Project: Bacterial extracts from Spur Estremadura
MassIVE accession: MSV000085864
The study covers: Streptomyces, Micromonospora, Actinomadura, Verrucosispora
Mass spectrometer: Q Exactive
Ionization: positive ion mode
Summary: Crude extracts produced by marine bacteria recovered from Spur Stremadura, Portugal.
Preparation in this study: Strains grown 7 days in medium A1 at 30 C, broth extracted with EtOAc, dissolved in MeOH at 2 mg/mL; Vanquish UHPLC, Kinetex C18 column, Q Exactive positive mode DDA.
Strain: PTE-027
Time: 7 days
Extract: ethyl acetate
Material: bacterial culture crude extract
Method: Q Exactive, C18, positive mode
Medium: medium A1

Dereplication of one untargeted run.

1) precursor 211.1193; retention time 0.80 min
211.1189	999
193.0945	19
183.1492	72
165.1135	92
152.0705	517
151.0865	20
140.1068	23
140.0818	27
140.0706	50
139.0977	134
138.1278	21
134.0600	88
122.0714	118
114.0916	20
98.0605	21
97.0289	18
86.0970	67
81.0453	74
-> Peaks explained: 152.0705 C8H10NO2+, 139.0977 C6H11N4+. C9H15N4O2+; most likely C9H14N4O2 as [M+H]+. No structure assigned.
Possible structures for C9H14N4O2 [M+H]+ (probability): Cc1ncc(CNC(=O)C(C)O)c(N)n1 (in silico), p=0.19; none of these, p=0.81

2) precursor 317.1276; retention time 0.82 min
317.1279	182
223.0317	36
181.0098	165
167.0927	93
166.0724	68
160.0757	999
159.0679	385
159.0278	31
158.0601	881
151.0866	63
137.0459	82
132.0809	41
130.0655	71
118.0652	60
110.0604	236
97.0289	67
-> Peaks explained: 160.0757 C10H10NO+, 158.0601 C10H8NO+, 151.0866 C8H11N2O+, 130.0655 C9H8N+, 110.0604 C6H8NO+, 97.0289 C5H5O2+. Composition C20H17N2O2+; not identified further.
Possible structures for C20H16N2O2 [M+H]+ (probability): Oc1ccc2ccccc2c1NNc1c(O)ccc2ccccc12 (in silico), p=0.13; 5-[2-(8-hydroxyquinolin-5-yl)ethyl]quinolin-8-ol, Oc1ccc(CCc2ccc(O)c3ncccc23)c2cccnc12, p=0.09; none of these, p=0.78

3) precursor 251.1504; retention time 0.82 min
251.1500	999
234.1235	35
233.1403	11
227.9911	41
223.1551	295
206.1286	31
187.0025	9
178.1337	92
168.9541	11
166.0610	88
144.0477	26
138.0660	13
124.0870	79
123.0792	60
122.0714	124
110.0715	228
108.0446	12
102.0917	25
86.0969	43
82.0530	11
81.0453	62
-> Fragments: 223.1551 C11H19N4O+, 110.0715 C5H8N3+. Tentative composition C12H19N4O2+.

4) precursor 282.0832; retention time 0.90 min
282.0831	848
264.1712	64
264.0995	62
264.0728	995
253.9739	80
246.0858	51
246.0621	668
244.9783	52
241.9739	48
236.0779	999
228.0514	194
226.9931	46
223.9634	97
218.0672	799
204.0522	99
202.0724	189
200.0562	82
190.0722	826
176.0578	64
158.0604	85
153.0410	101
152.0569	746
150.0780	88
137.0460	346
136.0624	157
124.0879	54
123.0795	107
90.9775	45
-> Peaks explained: 264.0728 C10H10N5O4+, 236.0779 C9H10N5O3+, 190.0722 C8H8N5O+. C10H12N5O5+; most likely C10H11N5O5 as [M+H]+. No structure assigned. Likely class: Carboxylic acids and derivatives.
Possible structures for C10H11N5O5 [M+H]+ (probability): 2-[(6-oxo-1,7-dihydropurin-2-yl)amino]pentanedioic acid, O=C(O)CCC(Nc1nc2nc[nH]c2c(=O)[nH]1)C(=O)O, p=0.44; Nc1nc2c(nc3n2C2OC(C3O)C(O)C2O)c(=O)[nH]1, p=0.13; none of these, p=0.43

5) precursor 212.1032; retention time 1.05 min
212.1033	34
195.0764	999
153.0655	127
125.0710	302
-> Fragment formulas: 195.0764 C9H11N2O3+, 153.0655 C7H9N2O2+, 125.0710 C6H9N2O+. C9H14N3O3+; most likely C9H13N3O3 as [M+H]+. No structure assigned. Likely class: Carboxylic acids and derivatives.
Possible structures for C9H13N3O3 [M+H]+ (probability): NC(=O)CC1NC(=O)C2CCCN2C1=O (in silico), p=0.21; none of these, p=0.79

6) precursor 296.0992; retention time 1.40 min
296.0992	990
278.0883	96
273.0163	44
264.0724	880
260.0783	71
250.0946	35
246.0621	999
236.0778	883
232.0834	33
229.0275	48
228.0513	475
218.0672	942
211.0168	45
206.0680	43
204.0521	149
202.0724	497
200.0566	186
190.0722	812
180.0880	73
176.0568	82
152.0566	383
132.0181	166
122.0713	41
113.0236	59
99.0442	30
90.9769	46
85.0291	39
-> Peaks explained: 246.0621 C10H8N5O3+, 236.0778 C9H10N5O3+, 218.0672 C9H8N5O2+. C11H14N5O5+; most likely C11H13N5O5 as [M+H]+. No structure assigned.

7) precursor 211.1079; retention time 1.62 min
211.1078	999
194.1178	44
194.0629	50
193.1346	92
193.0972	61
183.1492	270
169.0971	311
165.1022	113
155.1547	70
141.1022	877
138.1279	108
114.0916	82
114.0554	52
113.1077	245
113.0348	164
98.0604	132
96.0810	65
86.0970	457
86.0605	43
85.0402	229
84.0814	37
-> Main product ions: 141.1022 C7H13N2O+, 86.0970 C5H12N+. Composition C10H15N2O3+; not identified further. Likely class: Carboxylic acids and derivatives.

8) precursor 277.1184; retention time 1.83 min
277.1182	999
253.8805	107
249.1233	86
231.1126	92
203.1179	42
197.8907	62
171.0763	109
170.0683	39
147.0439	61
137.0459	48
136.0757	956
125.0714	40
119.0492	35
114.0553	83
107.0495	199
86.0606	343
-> Assigned ions: 136.0757 C8H10NO+, 107.0495 C7H7O+, 86.0606 C4H8NO+. Composition C14H17N2O4+; not identified further.

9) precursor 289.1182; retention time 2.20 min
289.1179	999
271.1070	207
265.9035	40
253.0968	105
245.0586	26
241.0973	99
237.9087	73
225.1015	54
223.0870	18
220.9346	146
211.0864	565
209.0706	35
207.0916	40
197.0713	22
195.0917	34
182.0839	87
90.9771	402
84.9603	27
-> Fragment formulas: 271.1070 C15H15N2O3+, 253.0968 C15H13N2O2+, 241.0973 C14H13N2O2+, 211.0864 C13H11N2O+. C15H17N2O4+; most likely C15H16N2O4 as [M+H]+. No structure assigned.
Possible structures for C15H16N2O4 [M+H]+ (probability): OCC(O)C(O)C(O)c1nccc2c1[nH]c1ccccc12 (in silico), p=0.11; none of these, p=0.89

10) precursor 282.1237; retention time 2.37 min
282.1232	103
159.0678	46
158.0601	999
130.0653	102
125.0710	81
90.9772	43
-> Fragments: 158.0601 C10H8NO+, 130.0653 C9H8N+. C16H16N3O2+; most likely C16H15N3O2 as [M+H]+. No structure assigned. Likely class: Quinolines and derivatives.

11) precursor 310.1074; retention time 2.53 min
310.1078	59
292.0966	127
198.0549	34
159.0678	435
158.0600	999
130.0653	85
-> Fragment formulas: 292.0966 C18H14NO3+, 158.0600 C10H8NO+, 130.0653 C9H8N+. C18H16NO4+; most likely C18H15NO4 as [M+H]+. No structure assigned.

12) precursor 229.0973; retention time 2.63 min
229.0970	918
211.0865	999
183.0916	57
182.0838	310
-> Assigned ions: 211.0865 C13H11N2O+, 183.0916 C12H11N2+. C13H13N2O2+; most likely C13H12N2O2 as [M+H]+. No structure assigned.
Possible structures for C13H12N2O2 [M+H]+ (probability): 2-(2-aminoanilino)benzoic acid, Nc1ccccc1Nc1ccccc1C(=O)O, p=0.18; 1-(9H-pyrido[3,4-b]indol-1-yl)ethane-1,2-diol, OCC(O)c1nccc2c1[nH]c1ccccc12, p=0.09; 9-amino-1,2-dihydroacridine-1,2-diol, Nc1c2c(nc3ccccc13)C=CC(O)C2O, p=0.09; none of these, p=0.64

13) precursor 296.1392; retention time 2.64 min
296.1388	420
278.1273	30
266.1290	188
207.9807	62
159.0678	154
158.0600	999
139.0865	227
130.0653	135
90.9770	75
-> Main product ions: 266.1290 C16H16N3O+, 158.0600 C10H8NO+, 139.0865 C7H11N2O+, 130.0653 C9H8N+. C17H18N3O2+; most likely C17H17N3O2 as [M+H]+. No structure assigned. Likely class: Quinolines and derivatives.

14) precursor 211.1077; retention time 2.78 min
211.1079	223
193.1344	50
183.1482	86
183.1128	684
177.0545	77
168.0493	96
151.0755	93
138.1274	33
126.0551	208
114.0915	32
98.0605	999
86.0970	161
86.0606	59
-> Peaks explained: 183.1128 C9H15N2O2+, 126.0551 C6H8NO2+, 98.0605 C5H8NO+. C10H15N2O3+; most likely C10H14N2O3 as [M+H]+. No structure assigned.
Possible structures for C10H14N2O3 [M+H]+ (probability): O=CN1CCCC1C(=O)N1CCCC1=O (in silico), p=0.13; Cyclic-Pro-hyp, O=C1C2CC(O)CN2C(=O)C2CCCN12, p=0.06; none of these, p=0.81

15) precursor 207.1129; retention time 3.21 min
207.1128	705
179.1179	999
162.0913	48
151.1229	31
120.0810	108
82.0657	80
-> Assigned ions: 179.1179 C10H15N2O+, 162.0913 C10H12NO+, 120.0810 C8H10N+, 82.0657 C5H8N+. Composition C11H15N2O2+; not identified further. Possibly formed in the source.

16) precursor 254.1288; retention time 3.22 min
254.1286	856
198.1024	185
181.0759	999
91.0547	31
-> Assigned ions: 198.1024 C12H12N3+, 181.0759 C12H9N2+. C15H16N3O+; most likely C15H15N3O as [M+H]+. No structure assigned.
Possible structures for C15H15N3O [M+H]+ (probability): CCC(=O)NCc1nccc2c1[nH]c1ccccc12 (in silico), p=0.17; none of these, p=0.83

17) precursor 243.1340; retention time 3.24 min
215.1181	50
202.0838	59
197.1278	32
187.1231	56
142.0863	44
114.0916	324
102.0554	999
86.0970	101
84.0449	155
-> Fragments: 114.0916 C6H12NO+, 102.0554 C4H8NO2+. Tentative composition C11H19N2O4+. Likely class: Carboxylic acids and derivatives.

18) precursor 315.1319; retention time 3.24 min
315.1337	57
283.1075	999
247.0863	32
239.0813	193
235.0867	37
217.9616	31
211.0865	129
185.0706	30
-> Assigned ions: 283.1075 C16H15N2O3+, 239.0813 C14H11N2O2+. C17H19N2O4+; most likely C17H18N2O4 as [M+H]+. No structure assigned. Likely class: Harmala alkaloids.
Possible structures for C17H18N2O4 [M+H]+ (probability): COC(CC(=O)c1nccc2c1[nH]c1ccccc12)C(O)CO (in silico), p=0.18; none of these, p=0.82

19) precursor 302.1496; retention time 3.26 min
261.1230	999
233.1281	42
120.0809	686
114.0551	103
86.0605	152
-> Tentative composition C16H20N3O3+. This ion alone may not settle the call.

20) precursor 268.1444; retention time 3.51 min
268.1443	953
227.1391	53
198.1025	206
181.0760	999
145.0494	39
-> Peaks explained: 198.1025 C12H12N3+, 181.0760 C12H9N2+. C16H18N3O+; most likely C16H17N3O as [M+H]+. No structure assigned.

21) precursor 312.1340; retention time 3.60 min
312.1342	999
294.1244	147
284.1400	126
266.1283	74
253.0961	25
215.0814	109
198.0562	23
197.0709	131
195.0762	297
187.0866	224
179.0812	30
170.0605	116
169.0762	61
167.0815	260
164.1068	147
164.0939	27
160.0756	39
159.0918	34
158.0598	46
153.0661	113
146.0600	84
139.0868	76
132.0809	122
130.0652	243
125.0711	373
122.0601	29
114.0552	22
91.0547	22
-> Assigned ions: 195.0762 C9H11N2O3+, 167.0815 C8H11N2O2+, 130.0652 C9H8N+, 125.0711 C6H9N2O+. C17H18N3O3+; most likely C17H17N3O3 as [M+H]+. No structure assigned.

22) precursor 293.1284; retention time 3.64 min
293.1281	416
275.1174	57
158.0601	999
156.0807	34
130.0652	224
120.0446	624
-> Peaks explained: 275.1174 C18H15N2O+, 158.0601 C10H8NO+, 130.0652 C9H8N+, 120.0446 C7H6NO+. Composition C18H17N2O2+; not identified further.
